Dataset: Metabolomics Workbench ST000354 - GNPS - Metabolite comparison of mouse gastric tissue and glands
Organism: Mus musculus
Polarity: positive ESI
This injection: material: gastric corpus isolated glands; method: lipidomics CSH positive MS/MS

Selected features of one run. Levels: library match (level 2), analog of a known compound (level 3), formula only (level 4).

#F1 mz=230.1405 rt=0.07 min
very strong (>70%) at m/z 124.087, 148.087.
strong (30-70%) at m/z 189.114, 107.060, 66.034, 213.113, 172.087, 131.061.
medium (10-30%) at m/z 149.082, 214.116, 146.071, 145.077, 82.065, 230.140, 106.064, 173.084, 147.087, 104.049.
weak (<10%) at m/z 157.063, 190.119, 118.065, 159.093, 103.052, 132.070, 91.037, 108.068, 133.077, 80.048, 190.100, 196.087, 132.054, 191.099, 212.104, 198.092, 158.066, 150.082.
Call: Ion formula probably C12H16N5+. Confidence 0.62.
Peak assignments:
66.034 C4H4N+
82.065 C5H8N+
104.049 C7H6N+
107.060 C6H7N2+
118.065 C8H8N+
124.087 C6H10N3+
131.061 C8H7N2+
133.077 C8H9N2+
145.077 C9H9N2+
146.071 C8H8N3+
148.087 C8H10N3+
149.082 C7H9N4+
172.087 C10H10N3+
189.114 C10H13N4+
213.113 C12H13N4+
230.140 precursor

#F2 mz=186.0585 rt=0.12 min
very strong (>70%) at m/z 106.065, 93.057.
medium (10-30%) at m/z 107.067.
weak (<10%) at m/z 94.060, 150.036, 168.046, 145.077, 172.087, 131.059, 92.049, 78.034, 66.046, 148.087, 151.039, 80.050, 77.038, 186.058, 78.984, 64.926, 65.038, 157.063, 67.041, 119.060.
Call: C8H12NO2S+; most likely C8H11NO2S as [M+H]+. No structure assigned. Confidence 0.99.
Peak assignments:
93.057 C6H7N+•
106.065 C7H8N+
186.058 precursor

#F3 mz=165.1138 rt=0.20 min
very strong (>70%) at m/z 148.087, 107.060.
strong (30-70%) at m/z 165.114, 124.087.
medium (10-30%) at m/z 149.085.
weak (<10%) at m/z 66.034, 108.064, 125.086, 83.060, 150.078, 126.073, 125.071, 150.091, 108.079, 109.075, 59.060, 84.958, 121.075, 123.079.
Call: The ion is C8H13N4+. Confidence 1.00.
Peak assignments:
66.034 C4H4N+
83.060 C4H7N2+
107.060 C6H7N2+
124.087 C6H10N3+
148.087 C8H10N3+
165.114 precursor

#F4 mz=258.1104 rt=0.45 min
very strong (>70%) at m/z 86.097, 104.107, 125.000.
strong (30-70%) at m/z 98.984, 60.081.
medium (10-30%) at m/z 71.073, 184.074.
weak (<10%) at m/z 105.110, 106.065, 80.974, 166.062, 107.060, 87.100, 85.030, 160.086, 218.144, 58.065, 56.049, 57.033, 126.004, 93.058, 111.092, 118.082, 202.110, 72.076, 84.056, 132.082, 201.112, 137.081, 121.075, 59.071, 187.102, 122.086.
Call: Level 3: C8H20NO6P | [M+H]+ | Glycero-3-phosphocholine or isomer | C[N+](C)(C)CCOP(=O)([O-])OCC(O)CO The isomer LPE O-3:0 (CCCOCC(O)COP(=O)(O)OCCN) fits about as well.
Peak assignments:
56.049 C3H6N+
58.065 C3H8N+
60.081 C3H10N+
80.974 H2O3P+
86.097 C5H12N+
98.984 H4O4P+
104.107 C5H14NO+
125.000 C2H6O4P+
166.062 C5H13NO3P+

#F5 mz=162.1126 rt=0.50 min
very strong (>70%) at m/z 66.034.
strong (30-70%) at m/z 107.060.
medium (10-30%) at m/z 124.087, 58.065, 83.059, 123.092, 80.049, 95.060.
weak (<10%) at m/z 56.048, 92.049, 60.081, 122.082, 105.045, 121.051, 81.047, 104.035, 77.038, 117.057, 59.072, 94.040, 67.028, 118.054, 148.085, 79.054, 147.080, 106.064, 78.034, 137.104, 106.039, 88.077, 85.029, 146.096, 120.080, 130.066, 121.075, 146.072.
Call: The ion is C7H16NO3+. Confidence 1.00.
Peak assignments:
58.065 C3H8N+
60.081 C3H10N+
66.034 C4H4N+
77.038 C6H5+
79.054 C6H7+
80.049 C5H6N+
92.049 C6H6N+
104.035 C3H6NO3+
122.082 C4H12NO3+

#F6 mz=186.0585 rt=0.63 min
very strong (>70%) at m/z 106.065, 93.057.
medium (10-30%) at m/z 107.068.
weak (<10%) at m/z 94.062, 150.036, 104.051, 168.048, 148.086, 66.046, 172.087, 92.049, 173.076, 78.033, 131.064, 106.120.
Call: C8H12NO2S+; most likely C8H11NO2S as [M+H]+. No structure assigned. Confidence 0.99.
Peak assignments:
93.057 C6H7N+•
106.065 C7H8N+
150.036 C8H8NS+
168.048 C8H10NOS+

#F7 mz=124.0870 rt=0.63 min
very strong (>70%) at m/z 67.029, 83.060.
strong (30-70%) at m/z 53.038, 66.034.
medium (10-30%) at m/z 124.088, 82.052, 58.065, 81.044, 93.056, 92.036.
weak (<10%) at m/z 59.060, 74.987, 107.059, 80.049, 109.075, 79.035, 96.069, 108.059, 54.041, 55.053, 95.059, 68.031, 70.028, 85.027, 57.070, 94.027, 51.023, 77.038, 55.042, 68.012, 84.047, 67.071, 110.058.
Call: The ion is C6H10N3+. Confidence 1.00.
Peak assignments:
53.038 C4H5+
57.070 C4H9+
58.065 C3H8N+
59.060 C2H7N2+
66.034 C4H4N+
67.029 C3H3N2+
80.049 C5H6N+
81.044 C4H5N2+
83.060 C4H7N2+
92.036 C5H4N2+•

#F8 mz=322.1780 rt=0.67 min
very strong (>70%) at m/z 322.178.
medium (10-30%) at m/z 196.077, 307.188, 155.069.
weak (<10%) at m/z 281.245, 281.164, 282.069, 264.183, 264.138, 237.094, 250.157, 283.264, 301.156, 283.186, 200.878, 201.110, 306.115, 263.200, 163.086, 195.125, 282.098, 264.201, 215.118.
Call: Not annotated.

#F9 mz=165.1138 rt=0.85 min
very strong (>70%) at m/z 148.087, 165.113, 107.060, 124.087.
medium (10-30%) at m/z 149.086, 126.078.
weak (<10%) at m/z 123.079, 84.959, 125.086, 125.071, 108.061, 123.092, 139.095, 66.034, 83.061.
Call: The ion is C8H13N4+. Confidence 1.00.
Peak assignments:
107.060 C6H7N2+
124.087 C6H10N3+
148.087 C8H10N3+
165.113 precursor

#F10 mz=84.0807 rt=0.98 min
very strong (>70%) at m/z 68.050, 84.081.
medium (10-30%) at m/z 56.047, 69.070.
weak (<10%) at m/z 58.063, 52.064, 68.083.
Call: The ion is C5H10N+. Confidence 0.95.
Peak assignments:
68.050 C4H6N+
84.081 precursor
Ranked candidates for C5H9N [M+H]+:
Pentanenitrile, CCCCC#N, p=6%
Isovaleronitrile, CC(C)CC#N, p=4%
something else, p=90%

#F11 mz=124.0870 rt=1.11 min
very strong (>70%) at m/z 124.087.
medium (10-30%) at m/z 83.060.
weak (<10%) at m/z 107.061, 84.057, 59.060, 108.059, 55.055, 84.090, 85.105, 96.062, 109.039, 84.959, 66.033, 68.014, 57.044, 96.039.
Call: The ion is C6H10N3+. Possibly formed in the source. Confidence 0.99.
Peak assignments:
55.055 C4H7+
57.044 C2H5N2+
59.060 C2H7N2+
83.060 C4H7N2+
107.061 C6H7N2+
124.087 precursor

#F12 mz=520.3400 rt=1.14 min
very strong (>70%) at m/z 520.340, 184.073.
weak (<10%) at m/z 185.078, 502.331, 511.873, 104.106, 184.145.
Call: Fragments are those of a lysophosphatidylcholine. Mass fits LPC 18:2, C26H50NO7P, as [M+H]+.
Peak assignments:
184.073 C5H15NO4P+
520.340 precursor

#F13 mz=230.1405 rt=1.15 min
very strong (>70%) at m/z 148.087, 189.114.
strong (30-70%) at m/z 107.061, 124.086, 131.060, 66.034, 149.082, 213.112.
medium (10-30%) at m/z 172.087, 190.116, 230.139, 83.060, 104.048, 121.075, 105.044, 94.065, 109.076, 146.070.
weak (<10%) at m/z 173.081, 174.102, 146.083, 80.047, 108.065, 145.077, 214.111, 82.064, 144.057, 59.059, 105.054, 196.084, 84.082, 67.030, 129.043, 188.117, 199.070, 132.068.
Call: The ion is C12H16N5+. Confidence 1.00.
Peak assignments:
59.059 C2H7N2+
66.034 C4H4N+
67.030 C3H3N2+
82.064 C5H8N+
83.060 C4H7N2+
94.065 C6H8N+
105.044 C6H5N2+
107.061 C6H7N2+
109.076 C6H9N2+
121.075 C7H9N2+
124.086 C6H10N3+
131.060 C8H7N2+
148.087 C8H10N3+
149.082 C7H9N4+
172.087 C10H10N3+
173.081 C9H9N4+
174.102 C10H12N3+
188.117 C11H14N3+
189.114 C10H13N4+
230.139 precursor

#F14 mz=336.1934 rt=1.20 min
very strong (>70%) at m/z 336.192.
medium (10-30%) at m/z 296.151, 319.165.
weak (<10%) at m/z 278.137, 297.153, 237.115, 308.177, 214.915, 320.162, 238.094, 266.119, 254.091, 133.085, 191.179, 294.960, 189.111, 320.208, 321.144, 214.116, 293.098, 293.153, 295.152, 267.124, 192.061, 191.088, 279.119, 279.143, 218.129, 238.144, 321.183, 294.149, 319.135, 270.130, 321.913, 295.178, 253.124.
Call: Unknown.

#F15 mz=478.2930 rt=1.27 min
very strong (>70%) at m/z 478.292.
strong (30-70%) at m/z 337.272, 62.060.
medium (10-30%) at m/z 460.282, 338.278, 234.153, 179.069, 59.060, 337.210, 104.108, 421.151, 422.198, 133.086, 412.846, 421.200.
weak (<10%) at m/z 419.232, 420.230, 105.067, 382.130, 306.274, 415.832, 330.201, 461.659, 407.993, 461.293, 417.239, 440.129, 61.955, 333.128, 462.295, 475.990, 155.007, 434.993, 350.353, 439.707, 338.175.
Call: [M+H]+ of LPE 18:2, C23H44NO7P (rule-based lipid annotation).
Peak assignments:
62.060 C2H8NO+
133.086 C6H13O3+
417.239 C21H38O6P+
460.282 C23H43NO6P+
478.292 precursor

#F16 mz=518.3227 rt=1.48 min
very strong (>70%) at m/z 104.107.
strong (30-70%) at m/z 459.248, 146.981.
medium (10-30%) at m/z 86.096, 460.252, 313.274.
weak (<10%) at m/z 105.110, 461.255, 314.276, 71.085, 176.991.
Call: Lipid LPC 16:0 (C24H50NO7P, [M+Na]+), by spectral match.
Peak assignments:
71.085 C5H11+
86.096 C5H12N+
104.107 C5H14NO+
146.981 C2H5NaO4P+
313.274 C19H37O3+
459.248 C21H41NaO7P+

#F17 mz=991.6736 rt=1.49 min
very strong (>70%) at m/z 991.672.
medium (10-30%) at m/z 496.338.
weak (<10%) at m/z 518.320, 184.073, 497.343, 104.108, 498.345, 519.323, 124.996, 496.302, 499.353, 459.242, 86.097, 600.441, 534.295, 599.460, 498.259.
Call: The ion is C48H101N2O14P2+. Confidence 0.98.
Peak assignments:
86.097 C5H12N+
104.108 C5H14NO+
184.073 C5H15NO4P+
496.302 C23H47NO8P+
991.672 precursor

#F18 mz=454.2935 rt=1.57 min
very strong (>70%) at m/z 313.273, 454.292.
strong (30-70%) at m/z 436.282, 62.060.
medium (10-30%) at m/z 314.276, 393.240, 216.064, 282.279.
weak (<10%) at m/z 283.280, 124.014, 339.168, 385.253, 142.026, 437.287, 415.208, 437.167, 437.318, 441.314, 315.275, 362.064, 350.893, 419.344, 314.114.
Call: Fragments are those of a lysophosphatidylethanolamine. Mass fits LPE 16:0, C21H44NO7P, as [M+H]+. Branching and the place of the chain on the backbone are not determined.
Peak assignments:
62.060 C2H8NO+
142.026 C2H9NO4P+
216.064 C5H15NO6P+
282.279 C18H36NO+
313.273 C19H37O3+
393.240 C19H38O6P+
436.282 C21H43NO6P+
454.292 precursor
